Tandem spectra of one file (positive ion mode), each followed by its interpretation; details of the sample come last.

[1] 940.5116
67.0551 15 C5H7+
71.0500 58 C4H7O+
79.0550 11 C6H7+
81.0706 37 C6H9+
83.0499 20 C5H7O+
85.0291 100 C4H5O2+
91.0548 11 C7H7+
93.0705 25 C7H9+
95.0862 30 C7H11+
105.0704 24 C8H9+
107.0860 29 C8H11+
109.1017 25 C8H13+
111.0446 15 C6H7O2+
119.0859 26 C9H11+
121.1015 22 C9H13+
123.1171 10 C9H15+
129.0549 37 C6H9O3+
133.1015 13 C10H13+
135.1171 13 C10H15+
147.0654 18 C6H11O4+
147.1169 11 C11H15+
149.1327 14 C11H17+
159.1171 13 C12H15+
161.1326 14 C12H17+
163.1483 10 C12H19+
215.1798 11 C16H23+
271.2424 24 C20H31+
293.1232 12 C12H21O8+
Annotation: [M+NH4]+ of C44H74O20: Hexsose-deoxyHexose + Hexsose-deoxyHexose + C20H32, C=CC(C)(CCC=C(C)CCC=C(C)CCC=C(C)COC1OC(COC2OC(C)C(O)C(O)C2O)C(O)C(O)C1O)OC1OC(CO)C(OC2OC(C)C(O)C(O)C2O)C(O)C1O, or an isomer much like it. CE 27.5.

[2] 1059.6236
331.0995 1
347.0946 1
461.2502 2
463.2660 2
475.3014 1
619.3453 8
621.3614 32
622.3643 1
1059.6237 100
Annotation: No annotation. CE 27.5.

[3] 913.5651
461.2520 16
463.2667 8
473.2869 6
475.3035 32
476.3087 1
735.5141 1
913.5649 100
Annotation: Unknown. CE 27.5.

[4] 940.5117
67.0551 15 C5H7+
71.0500 63 C4H7O+
79.0550 12 C6H7+
81.0706 38 C6H9+
83.0499 20 C5H7O+
85.0291 100 C4H5O2+
91.0549 11 C7H7+
93.0705 24 C7H9+
95.0861 28 C7H11+
105.0703 23 C8H9+
107.0860 29 C8H11+
109.1016 24 C8H13+
111.0444 17 C6H7O2+
119.0859 27 C9H11+
121.1015 20 C9H13+
129.0549 36 C6H9O3+
133.1013 13 C10H13+
135.1170 11 C10H15+
145.1012 12 C11H13+
147.0653 21 C6H11O4+
147.1169 12 C11H15+
149.1327 15 C11H17+
159.1169 17 C12H15+
161.1326 13 C12H17+
163.1483 12 C12H19+
215.1794 12 C16H23+
271.2421 26 C20H31+
293.1228 14
Annotation: [M+NH4]+ of C44H74O20: Hexsose-deoxyHexose + Hexsose-deoxyHexose + C20H32, C=CC(C)(CCC=C(C)CCC=C(C)CCC=C(C)COC1OC(COC2OC(C)C(O)C(O)C2O)C(O)C(O)C1O)OC1OC(CO)C(OC2OC(C)C(O)C(O)C2O)C(O)C1O, or an isomer much like it. CE 27.5.

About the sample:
Species named by the depositors: Lycium chinense
Instrument: Q Exactive
Study: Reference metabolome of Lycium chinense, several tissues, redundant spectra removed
